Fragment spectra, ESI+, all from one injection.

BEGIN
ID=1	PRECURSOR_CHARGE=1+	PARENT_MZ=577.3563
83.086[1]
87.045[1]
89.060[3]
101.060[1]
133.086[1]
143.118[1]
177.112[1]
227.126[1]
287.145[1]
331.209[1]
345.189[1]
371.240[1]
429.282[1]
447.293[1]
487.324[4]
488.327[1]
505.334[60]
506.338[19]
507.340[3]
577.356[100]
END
C27H54NaO11+; most likely C27H54O11 as [M+Na]+. No structure assigned. Likely class: Organooxygen compounds. This ion alone may not settle the call. Estimated probability 0.92. RT = 4.3 min

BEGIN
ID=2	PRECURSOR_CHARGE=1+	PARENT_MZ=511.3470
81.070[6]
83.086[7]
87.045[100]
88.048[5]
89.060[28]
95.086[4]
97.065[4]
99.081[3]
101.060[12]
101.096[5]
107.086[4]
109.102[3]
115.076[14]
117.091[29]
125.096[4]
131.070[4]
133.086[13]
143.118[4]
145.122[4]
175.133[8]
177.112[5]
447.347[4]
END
Ion C25H51O10+; neutral C25H50O10, RDBE 1; structure open. RT = 4.6 min

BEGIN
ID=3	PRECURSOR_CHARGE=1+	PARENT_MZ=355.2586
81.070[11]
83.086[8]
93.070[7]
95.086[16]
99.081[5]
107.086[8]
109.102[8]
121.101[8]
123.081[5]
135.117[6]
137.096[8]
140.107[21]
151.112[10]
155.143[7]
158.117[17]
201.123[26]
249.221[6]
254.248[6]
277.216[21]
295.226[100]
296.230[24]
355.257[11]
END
Peaks explained: 295.226 C18H31O3+, 201.123 C9H17N2O3+, 140.107 C8H14NO+. Best formula C19H34N2O4 as [M+H]+; not identified further. RT = 4.5 min

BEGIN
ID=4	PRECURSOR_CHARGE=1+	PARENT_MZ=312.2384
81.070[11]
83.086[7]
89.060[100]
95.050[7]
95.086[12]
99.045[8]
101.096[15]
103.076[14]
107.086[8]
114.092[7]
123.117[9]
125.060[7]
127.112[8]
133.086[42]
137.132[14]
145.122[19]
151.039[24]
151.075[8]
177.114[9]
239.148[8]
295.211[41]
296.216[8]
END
C14H34NO6+; most likely C14H30O6 as [M+NH4]+. No structure assigned. Estimated probability 0.93. RT = 3.1 min.
Candidates for C14H30O6 [M+NH4]+, with the chance of each: 2-[2-[2-[2-(2-butoxyethoxy)ethoxy]ethoxy]ethoxy]ethanol, CCCCOCCOCCOCCOCCOCCO: 0.37; other: 0.63

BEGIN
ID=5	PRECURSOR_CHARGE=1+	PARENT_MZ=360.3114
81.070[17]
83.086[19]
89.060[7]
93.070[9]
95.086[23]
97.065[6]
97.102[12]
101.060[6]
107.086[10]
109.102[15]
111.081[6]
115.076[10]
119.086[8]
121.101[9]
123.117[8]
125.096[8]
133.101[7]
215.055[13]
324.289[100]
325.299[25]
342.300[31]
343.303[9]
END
Ion formula probably C20H42NO4+. Estimated probability 0.82. RT = 4.6 min

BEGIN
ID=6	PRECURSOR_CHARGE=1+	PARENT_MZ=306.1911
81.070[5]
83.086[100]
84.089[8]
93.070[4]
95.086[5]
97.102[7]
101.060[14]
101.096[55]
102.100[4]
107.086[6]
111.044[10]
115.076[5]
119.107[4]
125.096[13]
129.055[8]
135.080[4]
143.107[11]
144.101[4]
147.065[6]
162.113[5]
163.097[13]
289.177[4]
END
C14H28NO6+; most likely C14H24O6 as [M+NH4]+. No structure assigned. Estimated probability 0.97. RT = 3.6 min

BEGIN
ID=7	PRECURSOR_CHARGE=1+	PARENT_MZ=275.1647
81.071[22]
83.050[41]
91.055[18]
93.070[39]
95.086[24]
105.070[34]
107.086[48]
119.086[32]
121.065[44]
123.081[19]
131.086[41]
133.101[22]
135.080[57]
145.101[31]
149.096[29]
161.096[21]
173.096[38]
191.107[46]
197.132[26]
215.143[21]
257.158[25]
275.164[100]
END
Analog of 4-Androsten-11beta-ol-3,17-dione (CC12CC(O)C3C(CCC4=CC(=O)CCC43C)C1CCC2=O); mass difference -28.0313, -C2H4. 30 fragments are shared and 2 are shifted. So [M+H]+ of C17H22O3. The scaffold is a hypothesis. RT = 3.9 min

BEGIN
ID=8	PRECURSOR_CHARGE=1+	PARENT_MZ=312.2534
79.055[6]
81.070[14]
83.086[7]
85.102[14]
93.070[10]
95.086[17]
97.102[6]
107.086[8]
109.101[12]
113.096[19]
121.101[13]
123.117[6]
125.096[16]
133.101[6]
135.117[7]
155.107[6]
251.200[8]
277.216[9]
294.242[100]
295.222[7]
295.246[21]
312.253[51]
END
Main product ions: 294.242 C18H32NO2+, 113.096 C7H13O+, 95.086 C7H11+. The ion is C18H34NO3+. Estimated probability 1.00. RT = 4.7 min

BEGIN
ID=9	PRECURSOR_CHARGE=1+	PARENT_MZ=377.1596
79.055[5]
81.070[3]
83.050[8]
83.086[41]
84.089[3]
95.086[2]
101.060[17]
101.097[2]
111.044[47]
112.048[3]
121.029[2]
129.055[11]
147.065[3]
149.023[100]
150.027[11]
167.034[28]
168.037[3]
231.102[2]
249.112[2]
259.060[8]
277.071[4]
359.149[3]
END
The ion is C20H25O7+. This ion alone may not settle the call. Estimated probability 0.96. RT = 4.4 min

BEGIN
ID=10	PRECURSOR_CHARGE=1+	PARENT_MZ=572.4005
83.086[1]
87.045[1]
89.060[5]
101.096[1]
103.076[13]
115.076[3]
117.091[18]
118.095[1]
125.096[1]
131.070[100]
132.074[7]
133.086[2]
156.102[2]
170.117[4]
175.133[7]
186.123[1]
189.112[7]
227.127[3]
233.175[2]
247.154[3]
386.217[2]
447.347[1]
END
Main product ions: 189.112 C9H17O4+, 175.133 C9H19O3+, 131.070 C6H11O3+, 117.091 C6H13O2+, 103.076 C5H11O2+, 89.060 C4H9O2+. C27H58NO11+; most likely C27H54O11 as [M+NH4]+. No structure assigned. Likely class: Organooxygen compounds. Estimated probability 0.97. RT = 4.3 min.
Candidates for C27H54O11 [M+NH4]+, with the chance of each: CC(O)COC(C)COC(C)COC(C)COC(C)COC(C)COC(C)COC(C)COC(C)C(=O)O (in silico): 0.21; CC(O)COC(C)COC(C)COC(C)C(=O)OC(C)COC(C)COC(C)COC(C)COC(C)CO: 0.06; CC(O)COC(C)COC(C)COC(C)COC(C)COC(C)COC(C)COC(C)COCCC(=O)O: 0.04; other: 0.69

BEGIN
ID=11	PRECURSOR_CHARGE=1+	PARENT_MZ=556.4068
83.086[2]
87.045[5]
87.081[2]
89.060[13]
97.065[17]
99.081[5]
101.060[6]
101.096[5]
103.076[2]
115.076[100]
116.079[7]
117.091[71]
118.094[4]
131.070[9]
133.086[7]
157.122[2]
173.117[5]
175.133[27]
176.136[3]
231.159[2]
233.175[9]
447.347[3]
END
C27H58NO10+; most likely C27H54O10 as [M+NH4]+. No structure assigned. Estimated probability 0.95. RT = 4.4 min

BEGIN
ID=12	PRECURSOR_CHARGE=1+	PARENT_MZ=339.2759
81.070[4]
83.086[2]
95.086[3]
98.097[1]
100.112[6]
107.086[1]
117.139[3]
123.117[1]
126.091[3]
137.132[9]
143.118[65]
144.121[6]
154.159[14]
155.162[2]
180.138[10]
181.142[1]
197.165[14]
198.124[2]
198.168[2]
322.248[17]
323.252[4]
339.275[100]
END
C18H35N4O2+; most likely C18H34N4O2 as [M+H]+. No structure assigned. Estimated probability 0.82. RT = 3.8 min.
Candidates for C18H34N4O2 [M+H]+, with the chance of each: CC1(C)CC(N=C=O)CC(C)(CNC(=O)NCCCCCCN)C1 (in silico): 0.20; other: 0.80

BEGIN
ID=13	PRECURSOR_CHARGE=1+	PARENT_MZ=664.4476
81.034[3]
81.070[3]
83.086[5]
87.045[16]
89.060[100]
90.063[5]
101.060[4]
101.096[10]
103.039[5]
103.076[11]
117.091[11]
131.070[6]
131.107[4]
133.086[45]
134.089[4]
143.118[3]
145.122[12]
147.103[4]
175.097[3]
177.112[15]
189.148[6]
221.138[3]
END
C30H66NO14+; most likely C30H62O14 as [M+NH4]+. No structure assigned. Likely class: Organooxygen compounds. Estimated probability 0.95. RT = 3.6 min.
Candidates for C30H62O14 [M+NH4]+, with the chance of each: CCCCOCCOCCOCCOCCOCCOCCOCCOCCOCCOCCOCCOCCOCCO (in silico): 0.19; CC(C)COCCOCCOCCOCCOCCOCCOCCOCCOCCOCCOCCOCCOCCO: 0.05; other: 0.76

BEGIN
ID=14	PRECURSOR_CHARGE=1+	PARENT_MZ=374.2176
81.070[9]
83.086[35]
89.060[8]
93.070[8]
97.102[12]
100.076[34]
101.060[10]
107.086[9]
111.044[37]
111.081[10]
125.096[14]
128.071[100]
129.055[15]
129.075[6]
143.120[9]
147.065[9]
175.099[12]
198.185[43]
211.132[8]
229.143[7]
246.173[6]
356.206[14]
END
Formula C18H31NO7 ([M+H]+), rings plus double bonds: 4. No structure assigned. RT = 3.6 min

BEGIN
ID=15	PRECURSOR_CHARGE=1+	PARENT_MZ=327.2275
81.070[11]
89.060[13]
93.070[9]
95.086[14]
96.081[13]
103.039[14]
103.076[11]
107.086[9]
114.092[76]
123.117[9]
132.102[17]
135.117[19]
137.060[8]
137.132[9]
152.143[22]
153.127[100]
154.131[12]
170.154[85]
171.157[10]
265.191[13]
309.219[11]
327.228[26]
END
Fragments: 170.154 C10H20NO+, 153.127 C10H17O+, 152.143 C10H18N+, 114.092 C6H12NO+. The ion is best explained as C17H31N2O4+. RT = 3.2 min

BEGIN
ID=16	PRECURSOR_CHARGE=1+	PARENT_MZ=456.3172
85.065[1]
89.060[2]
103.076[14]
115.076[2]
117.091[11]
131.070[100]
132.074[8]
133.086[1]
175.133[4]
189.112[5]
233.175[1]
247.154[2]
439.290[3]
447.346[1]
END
C21H46NO9+; most likely C21H42O9 as [M+NH4]+. No structure assigned. Likely class: Organooxygen compounds. Estimated probability 0.99. RT = 3.7 min.
Candidates for C21H42O9 [M+NH4]+, with the chance of each: CC(O)COC(C)COC(C)COC(C)COC(C)COC(C)COC(C)C(=O)O (in silico): 0.19; CC(O)COC(C)COC(C)COC(C)COC(C)COC(C)COCCC(=O)O: 0.08; other: 0.73

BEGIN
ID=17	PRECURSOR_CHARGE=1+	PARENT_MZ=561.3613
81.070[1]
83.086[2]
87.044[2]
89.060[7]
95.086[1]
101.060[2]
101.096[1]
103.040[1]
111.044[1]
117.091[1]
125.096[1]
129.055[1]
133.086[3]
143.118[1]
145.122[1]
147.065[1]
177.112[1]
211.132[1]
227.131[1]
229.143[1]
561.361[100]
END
C27H54NaO10+; most likely C27H54O10 as [M+Na]+. No structure assigned. This ion alone may not settle the call. Estimated probability 0.90. RT = 4.3 min

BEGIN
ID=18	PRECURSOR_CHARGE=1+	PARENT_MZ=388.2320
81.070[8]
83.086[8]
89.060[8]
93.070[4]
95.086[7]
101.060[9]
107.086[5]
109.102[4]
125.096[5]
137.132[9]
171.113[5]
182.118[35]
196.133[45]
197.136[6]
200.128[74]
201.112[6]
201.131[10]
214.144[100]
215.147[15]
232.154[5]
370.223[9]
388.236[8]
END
Ion C19H34NO7+; neutral C19H33NO7, RDBE 4; structure open. RT = 3.4 min

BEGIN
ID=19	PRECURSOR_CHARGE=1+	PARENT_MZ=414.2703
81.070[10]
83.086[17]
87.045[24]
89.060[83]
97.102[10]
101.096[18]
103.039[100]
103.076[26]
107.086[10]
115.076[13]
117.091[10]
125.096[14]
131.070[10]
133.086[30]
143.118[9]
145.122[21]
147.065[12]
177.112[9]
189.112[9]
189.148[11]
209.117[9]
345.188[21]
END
Fragments: 145.122 C8H17O2+, 103.076 C5H11O2+, 103.039 C4H7O3+, 101.096 C6H13O+, 89.060 C4H9O2+, 87.045 C4H7O2+. C18H40NO9+; most likely C18H36O9 as [M+NH4]+. No structure assigned. Estimated probability 0.96. RT = 3.3 min.
Candidates for C18H36O9 [M+NH4]+, with the chance of each: CCCCOCCOCCOCCOCCOCCOCCOCC(=O)O: 0.47; other: 0.53

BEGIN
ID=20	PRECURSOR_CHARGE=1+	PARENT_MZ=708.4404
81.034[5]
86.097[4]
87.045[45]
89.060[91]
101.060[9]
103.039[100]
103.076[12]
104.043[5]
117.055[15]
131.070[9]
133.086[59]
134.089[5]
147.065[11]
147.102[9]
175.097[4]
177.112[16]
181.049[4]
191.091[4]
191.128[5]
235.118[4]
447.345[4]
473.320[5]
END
C31H66NO16+; most likely C31H62O16 as [M+NH4]+. No structure assigned. Likely class: Carboxylic acids and derivatives. Estimated probability 0.90. RT = 3.1 min

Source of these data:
Listed for the study as a whole: Homo sapiens, environmental samples
Mass spectrometer: Orbitrap (Q-Exactive)
Study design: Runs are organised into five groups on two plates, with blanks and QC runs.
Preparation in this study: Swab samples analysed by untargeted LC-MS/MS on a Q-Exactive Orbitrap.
Material: swab
Accession: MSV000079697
